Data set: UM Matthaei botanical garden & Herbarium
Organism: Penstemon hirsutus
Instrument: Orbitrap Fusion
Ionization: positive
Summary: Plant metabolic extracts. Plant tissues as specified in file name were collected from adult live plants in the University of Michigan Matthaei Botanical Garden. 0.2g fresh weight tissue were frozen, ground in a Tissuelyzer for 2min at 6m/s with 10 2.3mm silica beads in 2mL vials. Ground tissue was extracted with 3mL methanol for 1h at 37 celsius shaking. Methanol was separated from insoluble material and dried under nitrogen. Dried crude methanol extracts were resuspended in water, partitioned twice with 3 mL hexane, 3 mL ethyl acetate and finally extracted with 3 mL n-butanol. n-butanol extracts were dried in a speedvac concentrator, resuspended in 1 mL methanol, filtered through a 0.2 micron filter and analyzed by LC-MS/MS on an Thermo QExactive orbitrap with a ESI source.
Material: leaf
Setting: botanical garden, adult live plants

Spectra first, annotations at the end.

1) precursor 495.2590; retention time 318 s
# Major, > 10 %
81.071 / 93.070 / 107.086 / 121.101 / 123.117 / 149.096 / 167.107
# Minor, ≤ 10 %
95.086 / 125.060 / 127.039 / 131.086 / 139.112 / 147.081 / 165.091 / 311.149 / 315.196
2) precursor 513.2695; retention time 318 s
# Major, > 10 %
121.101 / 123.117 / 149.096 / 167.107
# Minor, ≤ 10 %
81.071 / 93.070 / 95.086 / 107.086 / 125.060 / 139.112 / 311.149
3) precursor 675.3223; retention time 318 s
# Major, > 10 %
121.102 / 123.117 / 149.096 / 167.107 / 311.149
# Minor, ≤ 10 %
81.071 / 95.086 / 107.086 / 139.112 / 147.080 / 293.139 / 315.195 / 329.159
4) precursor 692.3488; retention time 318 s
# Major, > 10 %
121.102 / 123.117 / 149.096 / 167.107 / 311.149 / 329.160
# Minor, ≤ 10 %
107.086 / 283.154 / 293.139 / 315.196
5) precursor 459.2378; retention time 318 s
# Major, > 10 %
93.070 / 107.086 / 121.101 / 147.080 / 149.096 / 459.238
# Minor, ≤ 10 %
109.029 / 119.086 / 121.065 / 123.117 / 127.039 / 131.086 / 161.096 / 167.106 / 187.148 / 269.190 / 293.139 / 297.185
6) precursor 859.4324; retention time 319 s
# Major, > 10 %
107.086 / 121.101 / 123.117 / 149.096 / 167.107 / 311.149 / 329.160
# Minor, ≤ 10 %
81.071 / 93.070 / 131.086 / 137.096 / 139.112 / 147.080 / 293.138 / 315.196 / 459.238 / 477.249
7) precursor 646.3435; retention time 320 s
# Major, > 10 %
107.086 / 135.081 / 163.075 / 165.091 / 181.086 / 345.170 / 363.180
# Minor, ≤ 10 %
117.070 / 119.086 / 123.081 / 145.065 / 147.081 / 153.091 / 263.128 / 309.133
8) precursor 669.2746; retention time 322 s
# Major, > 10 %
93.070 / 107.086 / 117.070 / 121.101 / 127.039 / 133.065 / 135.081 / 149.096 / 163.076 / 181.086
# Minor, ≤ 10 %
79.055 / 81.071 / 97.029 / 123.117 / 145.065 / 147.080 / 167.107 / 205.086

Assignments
1 (495.2590): Ion formula C26H39O9+; adduct and structure open. (p = 0.99).
Peaks: 81.071 = C6H9+ | 93.070 = C7H9+ | 95.086 = C7H11+ | 107.086 = C8H11+ | 123.117 = C9H15+ | 125.060 = C7H9O2+ | 127.039 = C6H7O3+ | 131.086 = C10H11+ | 139.112 = C9H15O+ | 311.149 = C16H23O6+ | 315.196 = C20H27O3+
2 (513.2695): Ion formula C26H41O10+; adduct and structure open.
Peaks: 81.071 = C6H9+ | 93.070 = C7H9+ | 95.086 = C7H11+ | 107.086 = C8H11+ | 123.117 = C9H15+ | 125.060 = C7H9O2+ | 139.112 = C9H15O+ | 311.149 = C16H23O6+
3 (675.3223): Ion formula C32H51O15+; adduct and structure open.
Peaks: 81.071 = C6H9+ | 95.086 = C7H11+ | 107.086 = C8H11+ | 123.117 = C9H15+ | 139.112 = C9H15O+ | 293.139 = C16H21O5+ | 311.149 = C16H23O6+ | 315.195 = C20H27O3+ | 329.159 = C16H25O7+
4 (692.3488): Likely formula C32H50O15 ([M+NH4]+, ion C32H54NO15+). (p = 0.99).
Peaks: 107.086 = C8H11+ | 123.117 = C9H15+ | 283.154 = C15H23O5+ | 293.139 = C16H21O5+ | 311.149 = C16H23O6+ | 315.196 = C20H27O3+ | 329.160 = C16H25O7+
5 (459.2378): Ion formula C26H35O7+; adduct and structure open. (p = 0.96).
Peaks: 93.070 = C7H9+ | 107.086 = C8H11+ | 109.029 = C6H5O2+ | 119.086 = C9H11+ | 121.065 = C8H9O+ | 123.117 = C9H15+ | 127.039 = C6H7O3+ | 131.086 = C10H11+ | 161.096 = C11H13O+ | 187.148 = C14H19+ | 269.190 = C19H25O+ | 293.139 = C16H21O5+ | 297.185 = C20H25O2+ | 459.238 = precursor
6 (859.4324): Ion formula C42H67O18+; adduct and structure open. This ion alone may not settle the call. (p = 0.98).
Peaks: 81.071 = C6H9+ | 93.070 = C7H9+ | 107.086 = C8H11+ | 123.117 = C9H15+ | 131.086 = C10H11+ | 137.096 = C9H13O+ | 139.112 = C9H15O+ | 293.138 = C16H21O5+ | 311.149 = C16H23O6+ | 315.196 = C20H27O3+ | 329.160 = C16H25O7+ | 459.238 = C26H35O7+ | 477.249 = C26H37O8+
7 (646.3435): Likely formula C31H48O13 ([M+NH4]+, ion C31H52NO13+).
Peaks: 107.086 = C8H11+ | 117.070 = C9H9+ | 119.086 = C9H11+ | 123.081 = C8H11O+ | 145.065 = C10H9O+ | 153.091 = C9H13O2+ | 181.086 = C10H13O3+ | 263.128 = C15H19O4+ | 309.133 = C16H21O6+ | 345.170 = C20H25O5+ | 363.180 = C20H27O6+
8 (669.2746): Ion formula C32H45O15+; adduct and structure open. (p = 0.99).
Peaks: 79.055 = C6H7+ | 81.071 = C6H9+ | 93.070 = C7H9+ | 97.029 = C5H5O2+ | 107.086 = C8H11+ | 117.070 = C9H9+ | 123.117 = C9H15+ | 127.039 = C6H7O3+ | 133.065 = C9H9O+ | 145.065 = C10H9O+ | 181.086 = C10H13O3+ | 205.086 = C12H13O3+
